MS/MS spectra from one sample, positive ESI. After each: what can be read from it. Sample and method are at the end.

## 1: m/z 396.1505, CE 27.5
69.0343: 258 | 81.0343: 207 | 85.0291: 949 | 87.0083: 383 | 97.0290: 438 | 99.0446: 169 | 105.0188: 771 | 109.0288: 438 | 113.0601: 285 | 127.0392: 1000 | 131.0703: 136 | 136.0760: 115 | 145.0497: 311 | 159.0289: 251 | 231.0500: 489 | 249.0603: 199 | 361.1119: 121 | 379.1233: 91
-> Ion C15H26NO11+, likely [M+NH4]+ of C15H22O11; structure open.

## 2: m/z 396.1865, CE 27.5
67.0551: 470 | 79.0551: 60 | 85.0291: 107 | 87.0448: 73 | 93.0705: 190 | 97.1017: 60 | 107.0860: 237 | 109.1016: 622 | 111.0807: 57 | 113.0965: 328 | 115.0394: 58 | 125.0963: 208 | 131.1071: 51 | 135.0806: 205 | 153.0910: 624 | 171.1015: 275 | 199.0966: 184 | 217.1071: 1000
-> Ion C16H30NO10+, likely [M+NH4]+ of C16H26O10; structure open.

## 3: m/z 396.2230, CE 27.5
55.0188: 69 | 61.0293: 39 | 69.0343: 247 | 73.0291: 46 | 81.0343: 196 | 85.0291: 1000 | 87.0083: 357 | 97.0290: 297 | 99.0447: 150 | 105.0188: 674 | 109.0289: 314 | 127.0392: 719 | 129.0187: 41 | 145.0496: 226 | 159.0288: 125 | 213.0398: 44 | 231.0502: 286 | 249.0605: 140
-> Main product ions: 127.0392 C6H7O3+, 109.0289 C6H5O2+, 105.0188 C3H5O4+, 97.0290 C5H5O2+, 87.0083 C3H3O3+, 85.0291 C4H5O2+. Ion C17H34NO9+, likely [M+NH4]+ of C17H30O9; structure open.
Chance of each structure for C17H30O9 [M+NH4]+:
0.17 CCCCCCCCOC1OC(COC(=O)CC(=O)O)C(O)C(O)C1O (in silico)
0.83 none of these

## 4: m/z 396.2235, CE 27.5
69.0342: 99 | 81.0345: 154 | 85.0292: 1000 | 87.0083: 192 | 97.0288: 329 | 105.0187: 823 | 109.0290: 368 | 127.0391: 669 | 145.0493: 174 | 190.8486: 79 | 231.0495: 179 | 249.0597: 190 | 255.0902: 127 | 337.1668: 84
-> Peaks explained: 127.0391 C6H7O3+, 109.0290 C6H5O2+, 105.0187 C3H5O4+, 85.0292 C4H5O2+. Ion C17H34NO9+, likely [M+NH4]+ of C17H30O9; structure open.
Chance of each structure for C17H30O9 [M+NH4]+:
0.17 CCCCCCCCOC1OC(COC(=O)CC(=O)O)C(O)C(O)C1O (in silico)
0.83 none of these

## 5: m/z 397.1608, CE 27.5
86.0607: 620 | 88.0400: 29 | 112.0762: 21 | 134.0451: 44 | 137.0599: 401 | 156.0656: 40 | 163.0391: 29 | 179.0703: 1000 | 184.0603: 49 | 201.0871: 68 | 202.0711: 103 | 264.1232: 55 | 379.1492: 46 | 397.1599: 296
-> Ion C18H25N2O8+, likely [M+H]+ of C18H24N2O8; structure open.
Chance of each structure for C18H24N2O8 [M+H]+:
0.12 COc1cc(CCC(=O)NCCCC(=O)NC(CC(=O)O)C(=O)O)ccc1O (in silico)
0.88 none of these

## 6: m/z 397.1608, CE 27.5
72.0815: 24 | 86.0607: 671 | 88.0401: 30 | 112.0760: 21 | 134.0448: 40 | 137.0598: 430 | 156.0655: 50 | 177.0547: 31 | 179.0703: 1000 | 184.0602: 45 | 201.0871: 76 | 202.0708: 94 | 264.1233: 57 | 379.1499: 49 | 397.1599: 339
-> Assigned ions: 264.1233 C14H18NO4+, 202.0708 C8H12NO5+, 201.0871 C8H13N2O4+, 179.0703 C10H11O3+, 137.0598 C8H9O2+, 86.0607 C4H8NO+. Ion C18H25N2O8+, likely [M+H]+ of C18H24N2O8; structure open.
Chance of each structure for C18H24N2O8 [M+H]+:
0.12 COc1cc(CCC(=O)NCCCC(=O)NC(CC(=O)O)C(=O)O)ccc1O (in silico)
0.88 none of these

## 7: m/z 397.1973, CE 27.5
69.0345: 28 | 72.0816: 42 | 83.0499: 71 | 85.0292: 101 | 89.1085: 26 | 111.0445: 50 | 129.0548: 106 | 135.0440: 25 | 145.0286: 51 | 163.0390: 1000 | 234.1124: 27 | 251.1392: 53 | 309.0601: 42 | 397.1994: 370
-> Assigned ions: 163.0390 C9H7O3+, 129.0548 C6H9O3+, 85.0292 C4H5O2+, 83.0499 C5H7O+. Ion C19H29N2O7+, likely [M+H]+ of C19H28N2O7; structure open.

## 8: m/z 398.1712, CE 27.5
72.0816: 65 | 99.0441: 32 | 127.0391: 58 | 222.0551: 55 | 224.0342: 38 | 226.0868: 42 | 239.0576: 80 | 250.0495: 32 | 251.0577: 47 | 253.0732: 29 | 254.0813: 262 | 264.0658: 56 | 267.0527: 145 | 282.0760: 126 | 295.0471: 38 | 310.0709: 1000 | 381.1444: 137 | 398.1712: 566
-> Ion C21H24N3O5+, likely [M+H]+ of C21H23N3O5; structure open.

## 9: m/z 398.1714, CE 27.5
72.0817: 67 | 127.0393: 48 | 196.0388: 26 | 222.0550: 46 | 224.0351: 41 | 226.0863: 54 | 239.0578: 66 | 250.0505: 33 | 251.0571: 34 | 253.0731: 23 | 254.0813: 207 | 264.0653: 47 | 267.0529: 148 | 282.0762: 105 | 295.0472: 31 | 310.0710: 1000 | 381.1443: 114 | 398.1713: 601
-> Fragments: 381.1443 C21H21N2O5+, 310.0710 C17H12NO5+, 282.0762 C16H12NO4+, 254.0813 C15H12NO3+, 226.0863 C14H12NO2+, 72.0817 C4H10N+. Ion C21H24N3O5+, likely [M+H]+ of C21H23N3O5; structure open.

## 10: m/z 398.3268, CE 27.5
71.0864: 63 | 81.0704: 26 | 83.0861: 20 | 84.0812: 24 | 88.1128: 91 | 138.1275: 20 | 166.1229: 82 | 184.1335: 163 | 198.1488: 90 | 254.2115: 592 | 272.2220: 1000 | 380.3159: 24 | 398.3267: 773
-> Fragment formulas: 272.2220 C15H30NO3+, 254.2115 C15H28NO2+, 184.1335 C10H18NO2+. Tentative composition C23H44NO4+.

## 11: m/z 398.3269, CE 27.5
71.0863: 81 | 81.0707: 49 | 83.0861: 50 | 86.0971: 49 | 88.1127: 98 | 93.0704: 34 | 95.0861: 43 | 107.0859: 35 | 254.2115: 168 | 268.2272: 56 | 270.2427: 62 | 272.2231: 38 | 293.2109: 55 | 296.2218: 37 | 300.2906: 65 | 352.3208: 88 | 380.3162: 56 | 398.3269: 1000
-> Main product ions: 254.2115 C15H28NO2+, 88.1127 C5H14N+. Composition C23H44NO4+; not identified further.

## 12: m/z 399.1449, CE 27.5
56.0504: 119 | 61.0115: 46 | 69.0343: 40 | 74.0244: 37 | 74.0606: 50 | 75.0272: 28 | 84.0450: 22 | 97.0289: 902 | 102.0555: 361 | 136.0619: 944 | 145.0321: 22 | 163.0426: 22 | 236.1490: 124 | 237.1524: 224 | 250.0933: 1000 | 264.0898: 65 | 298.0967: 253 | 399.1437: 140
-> Diagnostic: 136.0619 protonated adenine. C15H23N6O5S, seen as [M]+. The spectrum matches S-adenosyl-L-methionine, C[S+](CCC(N)C(=O)O)CC1OC(n2cnc3c(N)ncnc32)C(O)C1O (MSI level 2). A positional isomer or stereoisomer could give the same spectrum.

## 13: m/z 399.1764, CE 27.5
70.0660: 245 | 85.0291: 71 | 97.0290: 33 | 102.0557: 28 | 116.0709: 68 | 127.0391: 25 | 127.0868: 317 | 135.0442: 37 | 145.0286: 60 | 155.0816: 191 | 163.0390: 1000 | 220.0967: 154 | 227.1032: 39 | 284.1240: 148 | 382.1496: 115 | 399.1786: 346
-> Fragment formulas: 163.0390 C9H7O3+, 127.0868 C6H11N2O+, 70.0660 C4H8N+. Tentative composition C18H27N2O8+.

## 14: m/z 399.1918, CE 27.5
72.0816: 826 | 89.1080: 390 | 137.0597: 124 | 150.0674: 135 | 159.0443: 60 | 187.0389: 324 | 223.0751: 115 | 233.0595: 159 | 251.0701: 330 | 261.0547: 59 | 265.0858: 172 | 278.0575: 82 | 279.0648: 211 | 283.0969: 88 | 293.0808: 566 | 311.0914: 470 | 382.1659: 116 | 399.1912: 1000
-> Peaks explained: 311.0914 C18H15O5+, 265.0858 C17H13O3+, 251.0701 C16H11O3+, 187.0389 C11H7O3+, 89.1080 C4H13N2+, 72.0816 C4H10N+. Ion C22H27N2O5+, likely [M+H]+ of C22H26N2O5; structure open.

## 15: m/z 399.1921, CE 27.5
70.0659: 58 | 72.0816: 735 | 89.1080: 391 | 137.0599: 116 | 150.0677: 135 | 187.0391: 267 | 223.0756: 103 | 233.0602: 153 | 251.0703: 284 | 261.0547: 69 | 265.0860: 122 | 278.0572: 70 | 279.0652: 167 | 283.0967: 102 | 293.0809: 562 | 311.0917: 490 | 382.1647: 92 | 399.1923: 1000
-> Main product ions: 311.0917 C18H15O5+, 89.1080 C4H13N2+, 72.0816 C4H10N+. Ion C22H27N2O5+, likely [M+H]+ of C22H26N2O5; structure open.

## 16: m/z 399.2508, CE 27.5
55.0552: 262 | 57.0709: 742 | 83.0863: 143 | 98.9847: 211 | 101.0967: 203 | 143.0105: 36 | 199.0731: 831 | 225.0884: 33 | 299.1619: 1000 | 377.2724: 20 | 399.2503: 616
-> Peaks explained: 299.1619 C12H28O6P+, 199.0731 C6H16O5P+, 57.0709 C4H9+. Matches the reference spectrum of Tri(butoxyethyl)phosphate. Formula C18H39O7P, ion [M+H]+, structure CCCCOCCOP(=O)(OCCOCCCC)OCCOCCCC. A positional isomer or stereoisomer could give the same spectrum.

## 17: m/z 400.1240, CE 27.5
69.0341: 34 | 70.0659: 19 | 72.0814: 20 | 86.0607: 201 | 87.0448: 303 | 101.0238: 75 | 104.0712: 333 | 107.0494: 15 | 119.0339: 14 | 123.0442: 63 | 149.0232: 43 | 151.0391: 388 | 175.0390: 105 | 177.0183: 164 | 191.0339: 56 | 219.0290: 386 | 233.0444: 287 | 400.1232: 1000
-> Main product ions: 233.0444 C12H9O5+, 219.0290 C11H7O5+, 151.0391 C8H7O3+, 104.0712 C4H10NO2+, 87.0448 C4H7O2+, 86.0607 C4H8NO+. Tentative composition C17H22NO10+.

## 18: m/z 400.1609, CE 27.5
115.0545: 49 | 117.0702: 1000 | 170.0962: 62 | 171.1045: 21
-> Main product ions: 170.0962 C12H12N+, 117.0702 C9H9+, 115.0545 C9H7+. Ion C18H26NO9+, likely [M+NH4]+ of C18H22O9; structure open.
Chance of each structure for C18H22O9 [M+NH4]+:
0.15 O=C(O)CC(=O)OCC1OC(OCC=Cc2ccccc2)C(O)C(O)C1O (in silico)
0.85 none of these

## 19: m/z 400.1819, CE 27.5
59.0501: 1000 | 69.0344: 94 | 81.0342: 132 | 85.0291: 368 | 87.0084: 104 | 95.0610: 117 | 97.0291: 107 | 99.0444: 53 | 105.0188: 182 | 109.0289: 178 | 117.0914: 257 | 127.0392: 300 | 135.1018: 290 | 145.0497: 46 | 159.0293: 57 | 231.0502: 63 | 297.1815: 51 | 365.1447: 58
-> Assigned ions: 127.0392 C6H7O3+, 85.0291 C4H5O2+, 59.0501 C3H7O+. Ion C15H30NO11+, likely [M+NH4]+ of C15H26O11; structure open.

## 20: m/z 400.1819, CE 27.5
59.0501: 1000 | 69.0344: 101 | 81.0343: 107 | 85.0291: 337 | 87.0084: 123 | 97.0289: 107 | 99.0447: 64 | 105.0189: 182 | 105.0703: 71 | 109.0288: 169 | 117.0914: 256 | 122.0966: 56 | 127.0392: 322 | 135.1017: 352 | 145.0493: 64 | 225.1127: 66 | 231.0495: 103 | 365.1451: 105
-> Peaks explained: 135.1017 C6H15O3+, 85.0291 C4H5O2+, 59.0501 C3H7O+. Ion C15H30NO11+, likely [M+NH4]+ of C15H26O11; structure open.

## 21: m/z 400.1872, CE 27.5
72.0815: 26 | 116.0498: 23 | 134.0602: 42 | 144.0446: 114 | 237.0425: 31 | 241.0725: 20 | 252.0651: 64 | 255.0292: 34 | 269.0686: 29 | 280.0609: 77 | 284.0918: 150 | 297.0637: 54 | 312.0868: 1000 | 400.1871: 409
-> Peaks explained: 312.0868 C17H14NO5+, 284.0918 C16H14NO4+, 144.0446 C9H6NO+. Ion C21H26N3O5+, likely [M+H]+ of C21H25N3O5; structure open.

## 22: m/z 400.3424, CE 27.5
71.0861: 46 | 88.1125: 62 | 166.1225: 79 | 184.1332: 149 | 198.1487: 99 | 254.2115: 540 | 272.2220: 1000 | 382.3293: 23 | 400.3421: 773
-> Assigned ions: 272.2220 C15H30NO3+, 254.2115 C15H28NO2+. Composition C23H46NO4+; not identified further.

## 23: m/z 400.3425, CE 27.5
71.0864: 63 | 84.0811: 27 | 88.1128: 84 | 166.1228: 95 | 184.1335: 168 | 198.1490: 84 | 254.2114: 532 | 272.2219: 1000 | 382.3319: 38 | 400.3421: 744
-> Fragment formulas: 272.2219 C15H30NO3+, 254.2114 C15H28NO2+, 184.1335 C10H18NO2+, 166.1228 C10H16NO+. Composition C23H46NO4+; not identified further.

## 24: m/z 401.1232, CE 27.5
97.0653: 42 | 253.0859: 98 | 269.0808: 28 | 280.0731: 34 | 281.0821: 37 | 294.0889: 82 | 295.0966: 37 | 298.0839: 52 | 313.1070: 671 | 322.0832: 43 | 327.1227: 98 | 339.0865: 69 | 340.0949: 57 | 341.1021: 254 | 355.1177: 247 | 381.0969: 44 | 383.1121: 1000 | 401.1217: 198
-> Assigned ions: 383.1121 C21H19O7+, 341.1021 C19H17O6+, 313.1070 C18H17O5+. Ion C21H21O8+, likely [M+H]+ of C21H20O8; structure open.
Chance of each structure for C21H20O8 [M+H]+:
0.08 Nemanolone F, COc1ccc2c(c(=O)c1O)C1OC(C)(C2)Oc2c1cc(CC(C)=O)c(O)c2O
0.08 COc1cc(-c2oc3c(OC)cc(CCC(=O)O)cc3c2C=O)cc(OC)c1O (in silico)
0.84 none of these

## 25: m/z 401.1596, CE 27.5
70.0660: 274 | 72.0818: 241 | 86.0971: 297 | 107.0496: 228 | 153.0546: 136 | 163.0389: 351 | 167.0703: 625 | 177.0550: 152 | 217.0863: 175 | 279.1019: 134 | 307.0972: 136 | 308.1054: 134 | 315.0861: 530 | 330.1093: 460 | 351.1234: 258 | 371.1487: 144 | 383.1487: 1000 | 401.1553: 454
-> Assigned ions: 383.1487 C22H23O6+, 351.1234 C21H19O5+, 315.0861 C17H15O6+, 167.0703 C9H11O3+, 163.0389 C9H7O3+, 107.0496 C7H7O+. Formula only (level 4): ion C22H25O7+; adduct uncertain.

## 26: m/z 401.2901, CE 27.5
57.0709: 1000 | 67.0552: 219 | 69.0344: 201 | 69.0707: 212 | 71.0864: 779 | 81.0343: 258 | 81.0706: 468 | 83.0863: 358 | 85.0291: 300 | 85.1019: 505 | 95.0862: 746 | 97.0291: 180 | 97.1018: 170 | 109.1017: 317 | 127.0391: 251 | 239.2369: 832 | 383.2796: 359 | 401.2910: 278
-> Fragments: 239.2369 C16H31O+, 95.0862 C7H11+, 71.0864 C5H11+, 57.0709 C4H9+. Composition C22H41O6+; not identified further.

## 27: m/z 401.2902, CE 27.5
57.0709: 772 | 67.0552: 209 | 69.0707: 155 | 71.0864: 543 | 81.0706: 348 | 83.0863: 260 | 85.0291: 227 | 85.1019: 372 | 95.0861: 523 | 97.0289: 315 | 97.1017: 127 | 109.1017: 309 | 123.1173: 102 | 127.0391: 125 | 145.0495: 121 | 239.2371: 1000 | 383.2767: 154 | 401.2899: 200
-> Peaks explained: 239.2371 C16H31O+, 57.0709 C4H9+. Composition C22H41O6+; not identified further.

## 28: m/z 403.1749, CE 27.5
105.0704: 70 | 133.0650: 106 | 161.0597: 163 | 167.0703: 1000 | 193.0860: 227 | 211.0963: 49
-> Composition C22H27O7+; not identified further.
Chance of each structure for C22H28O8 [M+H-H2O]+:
0.19 COc1cc(CC(CO)Oc2c(OC)cc(C=CCO)cc2OC)cc(OC)c1O
0.81 none of these

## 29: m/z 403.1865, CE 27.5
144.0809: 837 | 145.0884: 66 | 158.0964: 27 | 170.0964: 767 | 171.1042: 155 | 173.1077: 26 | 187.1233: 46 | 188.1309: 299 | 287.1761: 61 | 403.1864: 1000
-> Tentative composition C21H27N2O6+.

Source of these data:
Source given for the study: Selaginella moellendorffii
Mass spectrometer: Q Exactive
Title: Reference metabolome of Selaginella moellendorffii, several tissues, redundant spectra removed
